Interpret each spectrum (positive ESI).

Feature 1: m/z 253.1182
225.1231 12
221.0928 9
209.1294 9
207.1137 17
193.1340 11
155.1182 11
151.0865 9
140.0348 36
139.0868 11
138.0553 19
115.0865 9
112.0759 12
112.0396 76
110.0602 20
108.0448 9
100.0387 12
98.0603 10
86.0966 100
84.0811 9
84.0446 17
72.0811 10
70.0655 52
C12H17N2O4+; most likely C12H16N2O4 as [M+H]+. No structure assigned. Observed at 1.9 min.
Fragment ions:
- 225.1231: C11H17N2O3+ (CO lost)
- 221.0928: C11H13N2O3+ (CH4O lost)
- 209.1294: C11H17N2O2+ (CO2 lost)
- 207.1137: C11H15N2O2+ (CH2O2 lost)
- 155.1182: C8H15N2O+ (C4H2O3 lost)
- 151.0865: C8H11N2O+ (C4H6O3 lost)
- 140.0348: C6H6NO3+ (C6H11NO lost)
- 139.0868: C7H11N2O+ (C5H6O3 lost)
- 138.0553: C7H8NO2+ (C5H9NO2 lost)
- 115.0865: C5H11N2O+ (C7H6O3 lost)
- 112.0759: C6H10NO+ (C6H7NO3 lost)
- 112.0396: C5H6NO2+ (C7H11NO2 lost)
- 110.0602: C6H8NO+ (C6H9NO3 lost)
- 108.0448: C6H6NO+ (C6H11NO3 lost)
- 100.0387: C4H6NO2+ (C8H11NO2 lost)
- 98.0603: C5H8NO+ (C7H9NO3 lost)
- 86.0966: C5H12N+ (C7H5NO4 lost)
- 84.0811: C5H10N+ (C7H7NO4 lost)
- 84.0446: C4H6NO+ (C8H11NO3 lost)
- 72.0811: C4H10N+ (C8H7NO4 lost)
- 70.0655: C4H8N+ (C8H9NO4 lost)

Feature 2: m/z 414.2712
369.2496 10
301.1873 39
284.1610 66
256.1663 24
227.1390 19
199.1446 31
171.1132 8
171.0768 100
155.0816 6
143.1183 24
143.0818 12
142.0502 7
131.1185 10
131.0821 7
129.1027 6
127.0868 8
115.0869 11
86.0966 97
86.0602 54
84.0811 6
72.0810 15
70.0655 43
C19H36N5O5+; most likely C19H35N5O5 as [M+H]+. No structure assigned. Observed at 2.3 min.
Fragment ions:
- 369.2496: C18H33N4O4+ (CH3NO lost)
- 301.1873: C13H25N4O4+ (C6H11NO lost)
- 284.1610: C13H22N3O4+ (C6H14N2O lost)
- 256.1663: C12H22N3O3+ (C7H14N2O2 lost)
- 227.1390: C11H19N2O3+ (C8H17N3O2 lost)
- 199.1446: C10H19N2O2+
- 171.1132: C8H15N2O2+
- 171.0768: C7H11N2O3+
- 155.0816: C7H11N2O2+
- 143.1183: C7H15N2O+
- 143.0818: C6H11N2O2+
- 142.0502: C6H8NO3+
- 131.1185: C6H15N2O+
- 131.0821: C5H11N2O2+
- 129.1027: C6H13N2O+
- 127.0868: C6H11N2O+
- 115.0869: C5H11N2O+
- 86.0966: C5H12N+
- 86.0602: C4H8NO+
- 84.0811: C5H10N+
- 72.0810: C4H10N+
- 70.0655: C4H8N+

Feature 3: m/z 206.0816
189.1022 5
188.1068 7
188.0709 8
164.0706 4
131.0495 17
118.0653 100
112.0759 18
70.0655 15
C11H12NO3+; most likely C11H11NO3 as [M+H]+. No structure assigned. Observed at 2.5 min.
Fragment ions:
- 188.0709: C11H10NO2+ (H2O lost)
- 164.0706: C9H10NO2+ (C2H2O lost)
- 131.0495: C9H7O+ (C2H5NO2 lost)
- 118.0653: C8H8N+ (C3H4O3 lost)
- 70.0655: C4H8N+ (C7H4O3 lost)

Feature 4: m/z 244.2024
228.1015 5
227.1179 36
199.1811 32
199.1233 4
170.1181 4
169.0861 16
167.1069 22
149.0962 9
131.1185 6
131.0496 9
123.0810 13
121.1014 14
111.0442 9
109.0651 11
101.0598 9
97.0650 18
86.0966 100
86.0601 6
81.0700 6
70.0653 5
C12H26N3O2+; most likely C12H25N3O2 as [M+H]+. No structure assigned. Observed at 2.6 min.
Fragment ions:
- 199.1811: C11H23N2O+ (CH3NO lost)
- 170.1181: C9H16NO2+ (C3H10N2 lost)
- 131.1185: C6H15N2O+ (C6H11NO lost)
- 131.0496: C9H7O+ (C3H19N3O lost)
- 123.0810: C8H11O+ (C4H15N3O lost)
- 121.1014: C9H13+ (C3H13N3O2 lost)
- 111.0442: C6H7O2+ (C6H19N3 lost)
- 109.0651: C7H9O+ (C5H17N3O lost)
- 101.0598: C5H9O2+ (C7H17N3 lost)
- 97.0650: C6H9O+ (C6H17N3O lost)
- 86.0966: C5H12N+ (C7H14N2O2 lost)
- 86.0601: C4H8NO+ (C8H18N2O lost)
- 81.0700: C6H9+ (C6H17N3O2 lost)
- 70.0653: C4H8N+ (C8H18N2O2 lost)

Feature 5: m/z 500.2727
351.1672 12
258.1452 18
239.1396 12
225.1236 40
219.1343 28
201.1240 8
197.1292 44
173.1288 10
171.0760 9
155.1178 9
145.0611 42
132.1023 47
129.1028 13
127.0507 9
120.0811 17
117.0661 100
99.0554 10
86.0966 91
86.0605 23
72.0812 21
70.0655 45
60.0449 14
C22H38N5O8+; most likely C22H37N5O8 as [M+H]+. No structure assigned. Observed at 3.1 min.
Fragment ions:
- 351.1672: C16H23N4O5+ (C6H15NO3 lost)
- 258.1452: C11H20N3O4+
- 239.1396: C12H19N2O3+
- 225.1236: C11H17N2O3+
- 219.1343: C9H19N2O4+
- 201.1240: C9H17N2O3+
- 197.1292: C10H17N2O2+
- 173.1288: C8H17N2O2+
- 171.0760: C7H11N2O3+
- 155.1178: C8H15N2O+
- 145.0611: C5H9N2O3+
- 132.1023: C6H14NO2+
- 129.1028: C6H13N2O+
- 127.0507: C5H7N2O2+
- 120.0811: C8H10N+
- 117.0661: C4H9N2O2+
- 99.0554: C4H7N2O+
- 86.0966: C5H12N+
- 86.0605: C4H8NO+
- 72.0812: C4H10N+
- 70.0655: C4H8N+
- 60.0449: C2H6NO+

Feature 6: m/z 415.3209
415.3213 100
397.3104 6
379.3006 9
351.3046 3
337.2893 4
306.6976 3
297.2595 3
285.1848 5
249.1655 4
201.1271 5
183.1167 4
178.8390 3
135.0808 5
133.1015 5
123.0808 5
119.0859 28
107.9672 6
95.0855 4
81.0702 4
Ion formula C27H43O3+; adduct and structure open. Observed at 6.5 min.
Fragment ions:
- 415.3213: C27H43O3+ (precursor)
- 397.3104: C27H41O2+ (H2O lost)
- 379.3006: C27H39O+ (2 H2O lost)
- 351.3046: C26H39+ (CH2O2 + H2O lost)
- 337.2893: C25H37+ (C2H6O3 lost)
- 285.1848: C19H25O2+ (C8H18O lost)
- 201.1271: C14H17O+
- 183.1167: C14H15+
- 135.0808: C9H11O+
- 133.1015: C10H13+
- 123.0808: C8H11O+
- 119.0859: C9H11+
- 95.0855: C7H11+
- 81.0702: C6H9+

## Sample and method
Organism or sample type: Homo sapiens
Acquired on: Q Exactive
Preparation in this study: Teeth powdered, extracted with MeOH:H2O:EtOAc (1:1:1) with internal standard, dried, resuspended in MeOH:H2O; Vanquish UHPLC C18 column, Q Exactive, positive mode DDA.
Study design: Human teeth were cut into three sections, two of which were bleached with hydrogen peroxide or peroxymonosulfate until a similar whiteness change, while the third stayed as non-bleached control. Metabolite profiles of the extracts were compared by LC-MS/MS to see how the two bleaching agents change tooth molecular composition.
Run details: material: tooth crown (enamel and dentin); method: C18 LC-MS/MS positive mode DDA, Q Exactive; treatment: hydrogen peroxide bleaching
Study: phase 3 300 human teeth samples
